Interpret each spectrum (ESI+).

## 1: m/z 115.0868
very strong [50-100%]: 72.081 [C4H10N+ loss of HNCO]	73.076 [C3H9N2+ loss of C2H2O] | strong [20-50%]: 56.050 [C3H6N+ loss of C2H5NO]	70.066 [C4H8N+ loss of CH3NO]	97.076 [C5H9N2+ loss of H2O] | medium [5-20%]: 55.055 [C4H7+ loss of CH4N2O]	58.066 [C3H8N+ loss of C2H3NO]	59.037	59.061 [C2H7N2+ loss of C3H4O]	60.045 [C2H6NO+ loss of C3H5N]	71.061 [C3H7N2+ loss of C2H4O]	74.060 [C3H8NO+ loss of C2H3N]	74.097	75.056 [C2H7N2O+ loss of C3H4]	97.065	98.060 [C5H8NO+ loss of NH3]	98.097	115.087 [C5H11N2O+ (precursor)] | weak [0-5%]: 57.045 [C2H5N2+ loss of C3H6O]	84.064
ID: Likely formula C5H10N2O ([M+H]+, ion C5H11N2O+). It comes off at 7.2 min.

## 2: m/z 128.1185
very strong [50-100%]: 70.065 [C4H8N+ loss of C2H6N2]	111.092 [C6H11N2+ loss of NH3] | strong [20-50%]: 59.061 [C2H7N2+ loss of C4H7N]	85.076 [C4H9N2+ loss of C2H5N] | medium [5-20%]: 60.045	83.061 [C4H7N2+ loss of C2H7N]	112.095	128.119 [C6H14N3+ (precursor)] | weak [0-5%]: 87.092 [C4H11N2+ loss of C2H3N]
ID: The ion is C6H14N3+. It comes off at 7.4 min.
Possible structures for C6H13N3 [M+H]+ (probability): 2-(2-methyl-4,5-dihydroimidazol-1-yl)ethanamine, CC1=NCCN1CCN, p=10% | other, p=90%

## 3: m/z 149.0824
very strong [50-100%]: 67.029 [C3H3N2+ loss of C4H6N2] | medium [5-20%]: 107.061 [C6H7N2+ loss of CH2N2]	108.056 [C5H6N3+ loss of C2H3N]	108.068 [C6H8N2+•]	109.076 [C6H9N2+ loss of CN2]	122.072 [C6H8N3+ loss of HCN]	149.082 [C7H9N4+ (precursor)] | weak [0-5%]: 66.034 [C4H4N+ loss of C3H5N3]	68.033	109.064
ID: The ion is C7H9N4+. It comes off at 7.4 min.

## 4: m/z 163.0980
very strong [50-100%]: 122.072 [C6H8N3+ loss of C2H3N]	163.098 [C8H11N4+ (precursor)] | strong [20-50%]: 54.034 [C3H4N+]	81.045 [C4H5N2+ loss of C4H6N2]	82.053	123.079 [C6H9N3+•]	136.087 [C7H10N3+ loss of HCN] | medium [5-20%]: 83.061 [C4H7N2+ loss of C4H4N2]	95.061 [C5H7N2+ loss of C3H4N2]	97.076 [C5H9N2+ loss of C3H2N2]	121.064	121.076 [C7H9N2+ loss of CH2N2]	123.067 [C5H7N4+ loss of C3H4]	123.075	124.087 [C6H10N3+ loss of C2HN]	140.082	148.087 | weak [0-5%]: 107.061 [C6H7N2+ loss of C2H4N2]	110.072 [C5H8N3+ loss of C3H3N]
ID: The ion is C8H11N4+. It comes off at 7.3 min.

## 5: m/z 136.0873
very strong [50-100%]: 95.060 [C5H7N2+ loss of C2H3N]	136.087 [C7H10N3+ (precursor)] | strong [20-50%]: 96.056 [C4H6N3+ loss of C3H4]	96.068	109.076 [C6H9N2+ loss of HCN]	111.056 | medium [5-20%]: 54.034 [C3H4N+ loss of C4H6N2]	55.030 [C2H3N2+ loss of C5H7N]	55.042	56.050 [C3H6N+ loss of C4H4N2]	68.050 [C4H6N+ loss of C3H4N2]	69.045 [C3H5N2+ loss of C4H5N]	79.029 [C4H3N2+ loss of C3H7N]	81.045 [C4H5N2+ loss of C3H5N]	83.061 [C4H7N2+ loss of C3H3N]	93.045 [C5H5N2+ loss of C2H5N]	94.053 [C5H6N2+•]	97.064	97.076 [C5H9N2+ loss of C2HN]	108.056 [C5H6N3+ loss of C2H4]	108.068	110.071 [C5H8N3+ loss of C2H2]	120.056 [C6H6N3+ loss of CH4]	134.072 | weak [0-5%]: 59.061 [C2H7N2+ loss of C5H3N]	67.029 [C3H3N2+ loss of C4H7N]	97.040	107.061 [C6H7N2+ loss of CH3N]	107.086	110.080
ID: The ion is C7H10N3+. It comes off at 7.4 min.

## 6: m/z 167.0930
very strong [50-100%]: 125.083 [C5H9N4+ loss of C2H2O] | strong [20-50%]: 124.087 [C6H10N3+ loss of HNCO] | medium [5-20%]: 109.076 [C6H9N2+ loss of CH2N2O]	126.086	150.103	167.093 [C7H11N4O+ (precursor)] | weak [0-5%]: 59.061 [C2H7N2+]	111.092 [C6H11N2+ loss of CN2O]
ID: Likely formula C7H10N4O ([M+H]+, ion C7H11N4O+). It comes off at 7.4 min.
Possible structures for C7H10N4O [M+H]+ (probability): CC(=O)Nc1nc(C)nc(C)n1 (in silico), p=6% | CC(=O)Nc1nnc(C)c(C)n1 (in silico), p=5% | N-[6-(methylamino)pyrimidin-4-yl]acetamide, CNc1cc(NC(C)=O)ncn1, p=4% | other, p=85%

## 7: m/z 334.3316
very strong [50-100%]: 57.070 [C4H9+]	59.050 [C3H7O+]	71.086 [C5H11+] | strong [20-50%]: 85.101 [C6H13+] | medium [5-20%]: 57.034 [C3H5O+]	69.070 [C5H9+]	80.948	83.086 [C6H11+]	85.065 [C5H9O+]	89.060	90.977	97.065 [C6H9O+]	97.101 [C7H13+]	99.044	101.060 [C5H9O2+]	107.070 [C4H11O3+]	109.065	109.101 [C8H13+]	111.081 [C7H11O+]	113.060	115.076 [C6H11O2+]	117.091 [C6H13O2+]	123.080	135.102 [C6H15O3+]	151.097	159.147	167.994 | weak [0-5%]: 55.055 [C4H7+]	83.050 [C5H7O+]	95.086 [C7H11+]	107.086 [C8H11+]	110.110	158.964	183.211 [C13H27+]
ID: The ion is C19H44NO3+. Another ion of the same compound would help confirm this. It comes off at 7.1 min.

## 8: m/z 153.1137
very strong [50-100%]: 112.087 [C5H10N3+ loss of C2H3N]	153.114 [C7H13N4+ (precursor)] | strong [20-50%]: 70.065 [C4H8N+ loss of C3H5N3]	95.060 [C5H7N2+ loss of C2H6N2]	110.071 [C5H8N3+ loss of C2H5N]	111.079	111.092 [C6H11N2+ loss of CH2N2]	136.087 [C7H10N3+ loss of NH3] | medium [5-20%]: 59.061 [C2H7N2+ loss of C5H6N2]	68.050 [C4H6N+ loss of C3H7N3]	69.045 [C3H5N2+ loss of C4H8N2]	71.061 [C3H7N2+ loss of C4H6N2]	72.081 [C4H10N+ loss of C3H3N3]	83.061 [C4H7N2+ loss of C3H6N2]	85.076 [C4H9N2+ loss of C3H4N2]	97.076 [C5H9N2+ loss of C2H4N2]	109.076 [C6H9N2+ loss of CH4N2]	113.090	114.103 [C5H12N3+ loss of C2HN] | weak [0-5%]: 56.050 [C3H6N+ loss of C4H7N3]	84.056 [C3H6N3+ loss of C4H7N]	122.072 [C6H8N3+ loss of CH5N]	126.103 [C6H12N3+ loss of HCN]
ID: The ion is C7H13N4+. It comes off at 7.3 min.

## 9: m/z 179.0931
very strong [50-100%]: 137.083 [C6H9N4+ loss of C2H2O] | strong [20-50%]: 95.060 [C5H7N2+ loss of C3H4N2O] | medium [5-20%]: 96.056 [C4H6N3+ loss of C4H5NO]	97.076 [C5H9N2+ loss of C3H2N2O]	110.071 [C5H8N3+ loss of C3H3NO]	116.972	120.056 [C6H6N3+ loss of C2H5NO]	135.117	136.087 [C7H10N3+ loss of HNCO]	138.086	138.103	139.098	161.082 [C8H9N4+ loss of H2O]	179.093 [C8H11N4O+ (precursor)] | weak [0-5%]: 68.050 [C4H6N+]
ID: Ion formula probably C8H11N4O+. It comes off at 7.4 min.

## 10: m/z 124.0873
very strong [50-100%]: 124.087 [C6H10N3+ (precursor)] | medium [5-20%]: 81.045 [C4H5N2+ loss of C2H5N]	83.061 [C4H7N2+ loss of C2H3N] | weak [0-5%]: 54.034 [C3H4N+ loss of C3H6N2]	56.050 [C3H6N+ loss of C3H4N2]	59.061 [C2H7N2+ loss of C4H3N]	68.050 [C4H6N+ loss of C2H4N2]	82.053	82.065 [C5H8N+ loss of CH2N2]	84.045	85.076 [C4H9N2+ loss of C2HN]	97.076 [C5H9N2+ loss of HCN]	107.061 [C6H7N2+ loss of NH3]
ID: The ion is C6H10N3+. It comes off at 7.2 min.

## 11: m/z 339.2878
very strong [50-100%]: 339.288 [C19H40NaO3+ (precursor)] | medium [5-20%]: 57.070 [C4H9+]	69.070 [C5H9+]	81.070 [C6H9+]	83.086 [C6H11+]	95.086 [C7H11+]	97.101 [C7H13+]	109.102 [C8H13+]	121.102 [C9H13+]	135.117 [C10H15+]	149.133 [C11H17+]	163.148 [C12H19+] | weak [0-5%]: 55.055 [C4H7+]	56.976	61.040	67.097	71.086 [C5H11+]	74.060	91.890	100.113	111.117 [C8H15+]	123.117 [C9H15+]	178.167	184.889	204.022	248.245	256.263	298.311
ID: Likely formula C19H40O3 ([M+Na]+, ion C19H40NaO3+). Another ion of the same compound would help confirm this. It comes off at 7.1 min.

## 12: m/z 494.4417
very strong [50-100%]: 57.070 [C4H9+]	59.050 [C3H7O+]	71.086 [C5H11+]	85.101 [C6H13+] | medium [5-20%]: 57.034 [C3H5O+]	89.060	97.101 [C7H13+]	99.117 [C7H15+]	111.117 [C8H15+]	117.091 [C6H13O2+]	227.237 [C15H31O+]	285.279 | weak [0-5%]: 58.074	60.003	60.912	72.089	108.101	176.989	236.850	283.176	332.701	399.662	411.481
ID: Likely formula C27H56O6 ([M+NH4]+, ion C27H60NO6+). Class: Organooxygen compounds. It comes off at 7.4 min.
Possible structures for C27H56O6 [M+NH4]+ (probability): CCCCCCCCCCCCOCC(C)OCC(C)OCC(C)OCC(C)OCC(C)O (in silico), p=19% | CCCCCCCCCCCCOC(C)COC(C)COC(C)COC(C)COC(C)CO, p=12% | other, p=69%

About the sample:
MS platform: Q Exactive
Study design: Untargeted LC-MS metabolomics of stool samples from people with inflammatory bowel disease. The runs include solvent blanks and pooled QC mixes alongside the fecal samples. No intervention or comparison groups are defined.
Sample metadata: run type: blank
Title: IBD Stool Samples Metabolomics
Repository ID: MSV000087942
